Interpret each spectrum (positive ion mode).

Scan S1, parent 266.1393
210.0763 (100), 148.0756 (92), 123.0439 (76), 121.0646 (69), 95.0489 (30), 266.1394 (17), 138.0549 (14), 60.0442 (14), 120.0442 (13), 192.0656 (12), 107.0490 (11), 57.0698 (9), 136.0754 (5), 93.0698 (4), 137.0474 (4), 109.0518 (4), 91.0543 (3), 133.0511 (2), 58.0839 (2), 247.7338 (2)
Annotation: Composition C14H20NO4+; not identified further. Eluted at 369 s.
Assigned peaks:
266.1394 precursor
210.0763 C10H12NO4+ (C4H8 lost)
192.0656 C10H10NO3+ (C4H10O lost)
148.0756 C9H10NO+ (C5H10O3 lost)
138.0549 C7H8NO2+ (C7H12O2 lost)
136.0754 C8H10NO+ (C6H10O3 lost)
123.0439 C7H7O2+ (C7H13NO2 lost)
121.0646 C8H9O+ (C6H11NO3 lost)
120.0442 C7H6NO+ (C7H14O3 lost)
107.0490 C7H7O+ (C7H13NO3 lost)
95.0489 C6H7O+ (C8H13NO3 lost)
93.0698 C7H9+ (C7H11NO4 lost)
60.0442 C2H6NO+
57.0698 C4H9+

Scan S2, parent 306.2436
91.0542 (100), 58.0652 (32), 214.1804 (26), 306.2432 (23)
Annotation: C19H32NO2+; most likely C19H32NO2 as [M]+. No structure assigned. Eluted at 346 s.
Candidates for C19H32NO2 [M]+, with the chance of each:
C[N+](C)(CCCCCCCCCC(=O)O)Cc1ccccc1 (in silico), p=0.21
something else, p=0.79
Assigned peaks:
306.2432 precursor
214.1804 C12H24NO2+ (C7H8 lost)
91.0542 C7H7+
58.0652 C3H8N+

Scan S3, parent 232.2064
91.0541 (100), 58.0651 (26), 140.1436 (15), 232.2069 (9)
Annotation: Composition C16H26N+; not identified further. Eluted at 363 s.
Assigned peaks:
232.2069 precursor
140.1436 C9H18N+ (C7H8 lost)
91.0541 C7H7+ (C9H19N lost)
58.0651 C3H8N+ (C13H18 lost)

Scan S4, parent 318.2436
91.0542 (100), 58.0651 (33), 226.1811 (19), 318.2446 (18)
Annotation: Composition C20H32NO2+; not identified further. Eluted at 368 s.
Assigned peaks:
318.2446 precursor
91.0542 C7H7+
58.0651 C3H8N+

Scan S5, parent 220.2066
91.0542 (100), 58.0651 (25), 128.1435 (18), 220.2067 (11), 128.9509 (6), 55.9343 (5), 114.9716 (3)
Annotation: Composition C15H26N+; not identified further. Eluted at 354 s.
Assigned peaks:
220.2067 precursor
128.1435 C8H18N+ (C7H8 lost)
91.0542 C7H7+ (C8H19N lost)
58.0651 C3H8N+ (C12H18 lost)

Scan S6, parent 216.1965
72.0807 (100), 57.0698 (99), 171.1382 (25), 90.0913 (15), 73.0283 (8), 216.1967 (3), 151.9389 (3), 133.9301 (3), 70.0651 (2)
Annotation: Composition C12H26NO2+; not identified further. Eluted at 339 s.
Assigned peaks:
216.1967 precursor
171.1382 C10H19O2+ (C2H7N lost)
90.0913 C4H12NO+ (C8H14O lost)
73.0283 C3H5O2+ (C9H21N lost)
72.0807 C4H10N+ (C8H16O2 lost)
57.0698 C4H9+ (C8H17NO2 lost)

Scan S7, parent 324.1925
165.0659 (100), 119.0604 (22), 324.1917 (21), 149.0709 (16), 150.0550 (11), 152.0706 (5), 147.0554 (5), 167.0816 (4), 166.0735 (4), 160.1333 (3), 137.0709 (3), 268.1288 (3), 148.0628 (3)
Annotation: C16H26N3O4+; most likely C16H25N3O4 as [M+H]+. No structure assigned. Eluted at 357 s.
Candidates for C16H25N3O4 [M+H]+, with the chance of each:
CCC(C)C(C)(O)CNC(=O)CN(C)c1ccccc1[N+](=O)[O-], p=0.12
CN(CC(=O)NC(CO)CC(C)(C)C)c1ccccc1[N+](=O)[O-], p=0.07
something else, p=0.81
Assigned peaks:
324.1917 precursor
167.0816 C8H11N2O2+ (C8H15NO2 lost)
165.0659 C8H9N2O2+ (C8H17NO2 lost)
152.0706 C8H10NO2+ (C8H16N2O2 lost)
150.0550 C8H8NO2+ (C8H18N2O2 lost)
149.0709 C8H9N2O+ (C8H17NO3 lost)
147.0554 C8H7N2O+ (C8H19NO3 lost)
119.0604 C7H7N2+

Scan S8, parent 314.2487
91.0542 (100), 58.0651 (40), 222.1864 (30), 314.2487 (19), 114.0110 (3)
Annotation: Composition C21H32NO+; not identified further. Eluted at 349 s.
Assigned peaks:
314.2487 precursor
91.0542 C7H7+
58.0651 C3H8N+

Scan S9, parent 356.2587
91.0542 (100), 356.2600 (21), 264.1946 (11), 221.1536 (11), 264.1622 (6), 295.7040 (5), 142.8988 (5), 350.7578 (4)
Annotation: Composition C23H34NO2+; not identified further. Eluted at 345 s.
Assigned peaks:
356.2600 precursor
221.1536 C14H21O2+ (C9H13N lost)
91.0542 C7H7+

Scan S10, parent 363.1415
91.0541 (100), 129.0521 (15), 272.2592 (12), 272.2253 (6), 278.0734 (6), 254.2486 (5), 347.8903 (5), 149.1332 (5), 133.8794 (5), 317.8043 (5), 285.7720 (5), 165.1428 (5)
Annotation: No confident match or formula. Eluted at 365 s.

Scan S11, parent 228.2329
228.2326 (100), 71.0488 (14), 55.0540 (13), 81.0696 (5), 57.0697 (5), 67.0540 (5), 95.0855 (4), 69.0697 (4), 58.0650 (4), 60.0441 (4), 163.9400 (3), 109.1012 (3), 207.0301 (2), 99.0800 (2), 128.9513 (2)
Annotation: Composition C14H30NO+; not identified further. Eluted at 346 s.
Candidates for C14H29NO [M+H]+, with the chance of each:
2-aminotetradec-3-en-1-ol, CCCCCCCCCCC=CC(N)CO, p=0.30
something else, p=0.70
Assigned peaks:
228.2326 precursor
109.1012 C8H13+ (C6H17NO lost)
99.0800 C6H11O+ (C8H19N lost)
95.0855 C7H11+ (C7H19NO lost)
81.0696 C6H9+ (C8H21NO lost)
71.0488 C4H7O+ (C10H23N lost)
69.0697 C5H9+ (C9H21NO lost)
67.0540 C5H7+ (C9H23NO lost)
60.0441 C2H6NO+ (C12H24 lost)
58.0650 C3H8N+ (C11H22O lost)
57.0697 C4H9+ (C10H21NO lost)
55.0540 C4H7+ (C10H23NO lost)

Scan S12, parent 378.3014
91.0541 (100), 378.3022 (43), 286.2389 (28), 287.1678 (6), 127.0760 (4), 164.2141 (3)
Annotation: Composition C23H40NO3+; not identified further. Eluted at 373 s.
Assigned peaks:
378.3022 precursor
127.0760 C7H11O2+
91.0541 C7H7+

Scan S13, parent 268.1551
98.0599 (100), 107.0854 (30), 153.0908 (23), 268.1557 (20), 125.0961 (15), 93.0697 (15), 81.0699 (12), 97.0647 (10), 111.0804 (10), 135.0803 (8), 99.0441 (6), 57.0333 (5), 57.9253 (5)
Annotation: Composition C14H22NO4+; not identified further. Eluted at 340 s.
Assigned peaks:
268.1557 precursor
153.0908 C9H13O2+ (C5H9NO2 lost)
135.0803 C9H11O+ (C5H11NO3 lost)
125.0961 C8H13O+ (C6H9NO3 lost)
111.0804 C7H11O+ (C7H11NO3 lost)
107.0854 C8H11+ (C6H11NO4 lost)
99.0441 C5H7O2+ (C9H15NO2 lost)
98.0599 C5H8NO+ (C9H14O3 lost)
97.0647 C6H9O+ (C8H13NO3 lost)
93.0697 C7H9+ (C7H13NO4 lost)
81.0699 C6H9+ (C8H13NO4 lost)
57.0333 C3H5O+

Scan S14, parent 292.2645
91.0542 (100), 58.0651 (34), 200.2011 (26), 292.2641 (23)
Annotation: C19H34NO+; most likely C19H34NO as [M]+. No structure assigned. Eluted at 352 s.
Candidates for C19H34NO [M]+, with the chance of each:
C[N+](C)(CCCCCCCCCCO)Cc1ccccc1 (in silico), p=0.22
something else, p=0.78
Assigned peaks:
292.2641 precursor
200.2011 C12H26NO+ (C7H8 lost)
91.0542 C7H7+
58.0651 C3H8N+

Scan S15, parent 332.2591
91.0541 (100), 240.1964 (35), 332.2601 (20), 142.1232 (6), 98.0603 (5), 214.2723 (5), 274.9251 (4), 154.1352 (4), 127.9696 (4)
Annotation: C21H34NO2+; most likely C21H33NO2 as [M+H]+. No structure assigned. Eluted at 340 s.
Assigned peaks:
332.2601 precursor
240.1964 C14H26NO2+ (C7H8 lost)
142.1232 C8H16NO+ (C13H18O lost)
98.0603 C5H8NO+
91.0541 C7H7+

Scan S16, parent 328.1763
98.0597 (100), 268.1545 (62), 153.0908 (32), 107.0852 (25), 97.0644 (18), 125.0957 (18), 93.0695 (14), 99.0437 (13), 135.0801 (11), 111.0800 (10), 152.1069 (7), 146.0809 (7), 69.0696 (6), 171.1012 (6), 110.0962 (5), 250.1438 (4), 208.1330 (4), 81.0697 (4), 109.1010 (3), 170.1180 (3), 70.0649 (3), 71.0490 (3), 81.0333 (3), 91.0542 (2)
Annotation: Composition C16H26NO6+; not identified further. Eluted at 339 s.
Assigned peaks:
268.1545 C14H22NO4+ (C2H4O2 lost)
250.1438 C14H20NO3+ (C2H6O3 lost)
171.1012 C9H15O3+ (C7H11NO3 lost)
153.0908 C9H13O2+ (C7H13NO4 lost)
152.1069 C9H14NO+ (C7H12O5 lost)
146.0809 C6H12NO3+ (C10H14O3 lost)
135.0801 C9H11O+ (C7H15NO5 lost)
125.0957 C8H13O+
111.0800 C7H11O+
110.0962 C7H12N+
107.0852 C8H11+
99.0437 C5H7O2+
98.0597 C5H8NO+
97.0644 C6H9O+
93.0695 C7H9+
69.0696 C5H9+

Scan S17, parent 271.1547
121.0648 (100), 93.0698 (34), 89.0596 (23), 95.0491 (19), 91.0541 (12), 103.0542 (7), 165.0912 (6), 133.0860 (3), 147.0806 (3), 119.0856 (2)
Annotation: Composition C14H23O5+; not identified further. Class: Phenol ethers. Eluted at 361 s.
Assigned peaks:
165.0912 C10H13O2+ (C4H10O3 lost)
121.0648 C8H9O+ (C6H14O4 lost)
103.0542 C8H7+ (C6H16O5 lost)
95.0491 C6H7O+ (C8H16O4 lost)
93.0698 C7H9+ (C7H14O5 lost)
91.0541 C7H7+ (C7H16O5 lost)
89.0596 C4H9O2+ (C10H14O3 lost)

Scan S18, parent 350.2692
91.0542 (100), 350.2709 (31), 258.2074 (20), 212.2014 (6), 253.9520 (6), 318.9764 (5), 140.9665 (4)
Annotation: Composition C21H36NO3+; not identified further. Eluted at 350 s.
Assigned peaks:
350.2709 precursor
212.2014 C13H26NO+ (C8H10O2 lost)
91.0542 C7H7+

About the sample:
Organism: Burkholderia
Acquired on: Orbitrap ID-X
Method: Orbitrap ID-X LC-MS/MS
Genotype: empty vector control
Extract: butanol
Data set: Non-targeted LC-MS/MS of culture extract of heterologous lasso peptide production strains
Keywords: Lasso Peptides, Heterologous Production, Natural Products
